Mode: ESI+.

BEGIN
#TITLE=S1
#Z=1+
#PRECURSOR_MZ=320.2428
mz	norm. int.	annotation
57.0704	7	C4H9+
71.0131	13	C3H3O2+
89.0234	100	C3H5O3+
145.0860	47	C7H13O3+ loss of C9H21NO2
END
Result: Ion formula C16H34NO5+; adduct and structure open. (p = 0.99). Retention time: 5.0 min.

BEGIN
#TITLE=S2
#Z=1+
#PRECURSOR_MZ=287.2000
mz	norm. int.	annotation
67.0546	12	C5H7+
79.0545	16	C6H7+
81.0701	11	C6H9+
85.0647	8	C5H9O+
91.0541	19	C7H7+ loss of C12H20O2
93.0699	18	C7H9+ loss of C12H18O2
95.0855	19	C7H11+ loss of C12H16O2
105.0700	14	C8H9+ loss of C11H18O2
106.0861	8
107.0857	10	C8H11+ loss of C11H16O2
117.0699	46	C9H9+ loss of C10H18O2
119.0855	14	C9H11+ loss of C10H16O2
129.0699	34	C10H9+ loss of C9H18O2
131.0856	36	C10H11+ loss of C9H16O2
133.1012	13
143.0856	32	C11H11+ loss of C8H16O2
145.1013	30	C11H13+ loss of C8H14O2
155.0852	8	C12H11+ loss of C7H16O2
157.1014	27	C12H13+ loss of C7H14O2
159.1168	18	C12H15+ loss of C7H12O2
167.0856	12
169.1013	11	C13H13+ loss of C6H14O2
171.1169	31	C13H15+ loss of C6H12O2
173.1325	28	C13H17+ loss of C6H10O2
181.1014	14
185.0960	14	C13H13O+ loss of C6H14O
185.1328	20	C14H17+ loss of C5H10O2
195.1172	10
199.1121	11	C14H15O+ loss of C5H12O
211.1485	19	C16H19+ loss of C3H8O2
213.1638	100	C16H21+ loss of C3H6O2
214.1674	8
227.1797	38	C17H23+ loss of C2H4O2
237.1634	19	C18H21+ loss of CH6O2
255.1741	29	C18H23O+ loss of CH4O
287.1999	68	precursor
END
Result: Ion formula C19H27O2+; adduct and structure open. (p = 1.00). Retention time: 4.4 min.

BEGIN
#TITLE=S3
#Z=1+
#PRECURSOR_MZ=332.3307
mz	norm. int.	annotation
58.0656	17	C3H8N+
91.0543	47	C7H7+
240.2688	26	C16H34N+ loss of C7H8
332.3311	100	precursor
END
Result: Ion formula C23H42N+; adduct and structure open. Class: Benzene and substituted derivatives. (p = 1.00). Retention time: 4.7 min.

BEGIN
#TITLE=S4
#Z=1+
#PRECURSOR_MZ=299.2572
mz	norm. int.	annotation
55.0547	14	C4H7+
57.0704	34	C4H9+
67.0546	17	C5H7+
69.0703	42	C5H9+
71.0859	10	C5H11+
81.0700	32	C6H9+
83.0857	39	C6H11+
85.1013	25	C6H13+
87.0442	100	C4H7O2+
88.0476	9
89.0598	99
93.0701	8	C7H9+
95.0856	44	C7H11+
97.1013	33	C7H13+
107.0856	9	C8H11+ loss of C10H24O3
109.1012	31	C8H13+ loss of C10H22O3
111.1167	18	C8H15+ loss of C10H20O3
113.0962	20	C7H13O+ loss of C11H22O2
119.0856	8	C9H11+ loss of C9H24O3
121.1011	13	C9H13+ loss of C9H22O3
123.1169	18	C9H15+ loss of C9H20O3
125.1326	7	C9H17+ loss of C9H18O3
127.1119	8	C8H15O+ loss of C10H20O2
133.0859	54
133.1013	11
135.1170	11	C10H15+ loss of C8H20O3
137.1324	10	C10H17+ loss of C8H18O3
161.1325	10	C12H17+ loss of C6H18O3
163.1487	8	C12H19+ loss of C6H16O3
175.0968	11
175.1488	8
177.1122	14
245.2264	12	C18H29+ loss of 3 H2O
263.2361	13	C18H31O+ loss of 2 H2O
283.1749	36
299.2608	19	precursor
END
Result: Ion formula C18H35O3+; adduct and structure open. (p = 1.00). Retention time: 4.9 min.

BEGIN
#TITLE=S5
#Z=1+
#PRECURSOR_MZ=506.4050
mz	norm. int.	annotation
73.0287	4	C3H5O2+
104.1070	100
132.1020	17
506.4053	49	precursor
END
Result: Precursor ion composition C27H56NO7+; no structure assigned. Retention time: 4.4 min.

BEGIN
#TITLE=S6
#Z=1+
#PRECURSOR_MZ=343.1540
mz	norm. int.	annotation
87.0441	10	C4H7O2+
89.0597	15
105.0335	64	C7H5O+
133.0859	9
163.0754	100	C10H11O2+ loss of C10H12O3
164.0788	5
END
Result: Ion formula C20H23O5+; adduct and structure open. Class: Benzene and substituted derivatives. (p = 1.00). Retention time: 4.4 min.

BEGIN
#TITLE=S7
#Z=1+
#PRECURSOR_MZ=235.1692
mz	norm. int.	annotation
57.0703	20	C4H9+ loss of C11H14O2
81.0337	1	C5H5O+ loss of C10H18O
109.0284	2	C6H5O2+ loss of C9H18
123.0441	2	C7H7O2+ loss of C8H16
179.1067	26	C11H15O2+ loss of C4H8
180.1100	1
235.1693	100	precursor
END
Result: Ion formula C15H23O2+; adduct and structure open. (p = 1.00). Retention time: 4.4 min.

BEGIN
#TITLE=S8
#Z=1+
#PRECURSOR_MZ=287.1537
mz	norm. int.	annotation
180.0809	100	C13H10N+ loss of C7H9N
181.0887	65	C13H11N+•
195.0915	4	C13H11N2+ loss of C7H8
287.1538	18	precursor
END
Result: Likely formula C20H18N2 ([M+H]+, ion C20H19N2+). (p = 0.72). Retention time: 4.7 min.

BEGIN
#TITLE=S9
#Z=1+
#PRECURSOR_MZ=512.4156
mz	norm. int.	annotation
87.0443	4	C4H7O2+
89.0598	100	C4H9O2+
133.0860	72
164.9205	7
177.1124	19	C8H17O4+
327.2010	38	C14H31O8+ loss of C12H27N
END
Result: Likely formula C26H54O8 ([M+NH4]+, ion C26H58NO8+). Class: Organooxygen compounds. (p = 0.96). Retention time: 4.8 min.
Candidates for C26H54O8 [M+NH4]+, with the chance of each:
Dodecylheptaglycol, CCCCCCCCCCCCOCCOCCOCCOCCOCCOCCOCCO, p=30%
CCCCCCCCCCC(C)OCCOCCOCCOCCOCCOCCOCCO (in silico), p=5%
not listed, p=65%

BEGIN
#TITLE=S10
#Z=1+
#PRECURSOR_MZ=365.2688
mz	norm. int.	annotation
57.0703	3	C4H9+
67.0546	1	C5H7+
69.0701	2	C5H9+
81.0699	1	C6H9+
83.0855	1	C6H11+
85.0649	2	C5H9O+
93.0698	2	C7H9+
95.0854	1	C7H11+
97.0647	1	C6H9O+
107.0855	2	C8H11+
109.0649	1	C7H9O+
109.1010	1	C8H13+
111.0441	1	C6H7O2+
121.1014	1	C9H13+
123.0801	1	C8H11O+
135.0804	1	C9H11O+
135.1169	3	C10H15+
137.0597	1	C8H9O2+
153.1273	2	C10H17O+
163.1111	1	C11H15O+
165.0908	1	C10H13O2+
165.1274	1	C11H17O+
177.1273	2	C12H17O+ loss of C10H20O3
217.1436	1	C11H21O4+ loss of C11H16
263.2005	1	C17H27O2+ loss of C5H10O2
305.2463	2	C20H33O2+ loss of C2H4O2
319.2629	1	C21H35O2+ loss of CH2O2
337.2730	1	C21H37O3+ loss of CO
347.2582	17	C22H35O3+ loss of H2O
348.2617	2
365.2688	100	precursor
END
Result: Ion formula C22H37O4+; adduct and structure open. (p = 1.00). Retention time: 4.5 min.

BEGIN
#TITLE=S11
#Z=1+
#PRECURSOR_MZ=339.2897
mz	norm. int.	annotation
57.0704	7	C4H9+
69.0702	39	C5H9+
73.0287	7
81.0701	20	C6H9+
83.0857	22	C6H11+
89.0598	7
95.0856	53	C7H11+
97.1014	16	C7H13+
107.0858	16	C8H11+
109.1013	100	C8H13+
111.0806	19	C7H11O+
111.1173	12	C8H15+
113.0596	8
121.1013	28	C9H13+
123.1169	53	C9H15+
125.0961	7	C8H13O+
127.1119	8	C8H15O+
135.1169	15	C10H15+
137.0962	32	C9H13O+
137.1326	18	C10H17+
139.1121	16	C9H15O+
149.1327	28	C11H17+ loss of C10H22O3
151.1121	12	C10H15O+ loss of C11H24O2
151.1483	50	C11H19+ loss of C10H20O3
161.1325	8
163.1481	18	C12H19+ loss of C9H20O3
175.1485	7
177.1641	8	C13H21+ loss of C8H18O3
179.1434	14	C12H19O+ loss of C9H20O2
189.1638	7
191.1794	17	C14H23+ loss of C7H16O3
303.2677	14	C21H35O+ loss of 2 H2O
321.2427	7
321.2786	81	C21H37O2+ loss of H2O
322.2831	10
339.2877	11	precursor
END
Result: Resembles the [M+H]+ spectrum of FA 18:1 (m/z 283.2632); the precursor differs by +C3H4O. Likely C21H38O3, observed as [M+H]+. Treat the relationship as a lead only. Retention time: 4.9 min.

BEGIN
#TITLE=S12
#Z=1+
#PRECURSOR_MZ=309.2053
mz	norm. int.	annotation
55.0184	4	C3H3O+
57.0704	17	C4H9+
71.0859	7	C5H11+
83.0857	5	C6H11+
85.0285	100	C4H5O2+
85.1013	6	C6H13+
87.0442	15	C4H7O2+
89.0598	22
115.0390	98	C5H7O3+ loss of C13H22O
133.0861	6
133.1012	8
137.0598	5	C8H9O2+ loss of C10H20O2
151.0966	14	C6H15O4+ loss of C12H14
161.0963	11	C11H13O+ loss of C7H16O3
165.0549	9	C9H9O3+ loss of C9H20O
175.1119	31	C12H15O+ loss of C6H14O3
193.1224	17	C12H17O2+ loss of C6H12O2
203.1068	10
221.1174	91	C13H17O3+ loss of C5H12O
222.1211	6
253.1434	15	C14H21O4+ loss of C4H8
309.2042	8	precursor
END
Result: Ion formula C18H29O4+; adduct and structure open. (p = 0.97). Retention time: 4.4 min.

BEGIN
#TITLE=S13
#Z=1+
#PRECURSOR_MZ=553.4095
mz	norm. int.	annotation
57.0707	11	C4H9+
67.0547	21	C5H7+
69.0705	11	C5H9+
81.0701	30	C6H9+
83.0857	14	C6H11+
85.1014	23	C6H13+
93.0702	18	C7H9+
95.0856	36	C7H11+
97.1012	13	C7H13+
107.0855	14	C8H11+
109.1014	19	C8H13+
111.0805	13	C7H11O+
113.0962	20	C7H13O+
119.0859	12	C9H11+
121.1013	21	C9H13+
133.1012	13
135.1175	12	C10H15+
159.1173	9	C12H15+
179.1436	11	C12H19O+
291.1958	13	C18H27O3+
293.2111	16	C18H29O3+
391.2847	20	C24H39O4+ loss of C8H18O3
403.2826	16
421.2968	11	C25H41O5+ loss of C7H16O2
453.3724	36	C31H49O2+ loss of CH8O5
471.3837	98	C31H51O3+ loss of CH6O4
472.3891	10
473.3991	40	C31H53O3+ loss of CH4O4
481.3677	37	C32H49O3+ loss of H8O4
489.3937	28	C31H53O4+ loss of CH2O2 + H2O
499.3783	100	C32H51O4+ loss of 3 H2O
500.3815	13
517.3885	55	C32H53O5+ loss of 2 H2O
518.3950	11	C32H54O5+•
535.4013	35	C32H55O6+ loss of H2O
553.4132	10	precursor
END
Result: Ion formula C32H57O7+; adduct and structure open. (p = 0.90). Retention time: 4.9 min.

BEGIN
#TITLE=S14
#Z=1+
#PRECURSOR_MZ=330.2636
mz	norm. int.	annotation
55.0547	4	C4H7+
57.0704	5	C4H9+
69.0702	8	C5H9+
76.0395	100	C2H6NO2+
81.0701	10	C6H9+
83.0857	11	C6H11+
93.0699	5	C7H9+
95.0855	8	C7H11+
97.1013	8	C7H13+
107.0855	5	C8H11+
109.1011	6	C8H13+
121.1011	12	C9H13+
123.1168	5	C9H15+
135.1167	9	C10H15+ loss of C8H21NO4
149.0598	4
149.1325	5	C11H17+ loss of C7H19NO4
163.1486	5	C12H19+ loss of C6H17NO4
219.2108	6	C16H27+ loss of C2H9NO4
271.1692	14
312.2527	22	C18H34NO3+ loss of H2O
END
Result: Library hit: 3-hydroxyhexadecanoyl glycine; C18H35NO4; [M+H]+; CCCCCCCCCCCCCC(O)CC(=O)NCC(=O)O. The spectrum does not place double bonds or branches. Belongs to Organic acids and derivatives / Carboxylic acids and derivatives. Retention time: 4.5 min.

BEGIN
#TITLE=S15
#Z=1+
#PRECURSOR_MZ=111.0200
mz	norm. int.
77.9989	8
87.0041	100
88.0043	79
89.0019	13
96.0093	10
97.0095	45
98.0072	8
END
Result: Not annotated. Retention time: 4.4 min.

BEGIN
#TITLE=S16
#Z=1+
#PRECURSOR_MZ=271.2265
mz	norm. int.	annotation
55.0547	25	C4H7+
57.0704	99	C4H9+
67.0546	38	C5H7+
69.0702	84	C5H9+
71.0495	53	C4H7O+
71.0860	18	C5H11+
79.0544	23	C6H7+ loss of C10H24O3
81.0701	76	C6H9+ loss of C10H22O3
83.0857	73	C6H11+ loss of C10H20O3
85.0649	87	C5H9O+ loss of C11H22O2
91.0541	19	C7H7+ loss of C9H24O3
93.0700	33	C7H9+ loss of C9H22O3
95.0856	100	C7H11+ loss of C9H20O3
97.1012	68	C7H13+ loss of C9H18O3
99.0805	23	C6H11O+ loss of C10H20O2
105.0699	24	C8H9+ loss of C8H22O3
107.0854	26	C8H11+ loss of C8H20O3
109.1012	67	C8H13+ loss of C8H18O3
111.0800	20	C7H11O+ loss of C9H20O2
111.1167	35	C8H15+ loss of C8H16O3
113.0963	17	C7H13O+ loss of C9H18O2
119.0859	23	C9H11+ loss of C7H20O3
121.1013	42	C9H13+ loss of C7H18O3
123.1167	38	C9H15+ loss of C7H16O3
133.1012	23
135.1169	43	C10H15+ loss of C6H16O3
137.1326	31	C10H17+ loss of C6H14O3
147.1169	20	C11H15+ loss of C5H16O3
149.0963	38
151.1487	21
161.1325	25
211.1483	27
217.1952	59	C16H25+ loss of 3 H2O
225.2221	22
235.2061	19	C16H27O+ loss of 2 H2O
271.2277	92	precursor
END
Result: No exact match. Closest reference: FA 18:2;O ([M+H]+ 297.2424), shifted by -26.0157 (-C2H2). Ion C16H31O3+, neutral C16H30O3. Reads as C2H2 fewer. Treat the relationship as a lead only. Retention time: 4.4 min.

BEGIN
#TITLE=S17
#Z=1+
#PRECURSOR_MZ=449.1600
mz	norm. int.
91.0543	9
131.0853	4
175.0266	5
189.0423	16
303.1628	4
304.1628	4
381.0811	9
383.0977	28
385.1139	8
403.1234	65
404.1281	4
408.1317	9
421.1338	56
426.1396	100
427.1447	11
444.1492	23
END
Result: No confident match or formula. Retention time: 4.4 min.

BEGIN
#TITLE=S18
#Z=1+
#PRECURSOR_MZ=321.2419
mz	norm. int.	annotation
55.0549	2	C4H7+
69.0702	3	C5H9+
71.0495	2
71.0859	2	C5H11+
81.0700	4	C6H9+
83.0858	2	C6H11+
93.0699	3	C7H9+
95.0855	6	C7H11+
107.0856	4	C8H11+
109.0648	4	C7H9O+
109.1013	4	C8H13+
111.0805	2
119.0857	3	C9H11+
121.1012	4	C9H13+
123.0804	21	C8H11O+ loss of C12H22O2
123.1171	2	C9H15+ loss of C11H18O3
133.1013	2
135.1171	2	C10H15+ loss of C10H18O3
137.0965	3	C9H13O+ loss of C11H20O2
139.1118	2
147.1167	2	C11H15+ loss of C9H18O3
151.1118	26	C10H15O+ loss of C10H18O2
179.1430	43	C12H19O+ loss of C8H14O2
180.1459	3
265.1797	16
303.2313	6	C20H31O2+ loss of H2O
321.2421	100	precursor
END
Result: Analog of FA 18:3;O; mass difference +26.0157, +C2H2. Likely C20H32O3, observed as [M+H]+. The formula is firmer than the structure. Retention time: 4.4 min.

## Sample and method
Source given for the study: environmental samples
MS platform: Q Exactive
Preparation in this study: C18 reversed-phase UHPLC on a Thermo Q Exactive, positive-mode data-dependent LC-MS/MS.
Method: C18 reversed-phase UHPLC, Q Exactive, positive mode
Study: EMP 500 Metabolomics
Tags: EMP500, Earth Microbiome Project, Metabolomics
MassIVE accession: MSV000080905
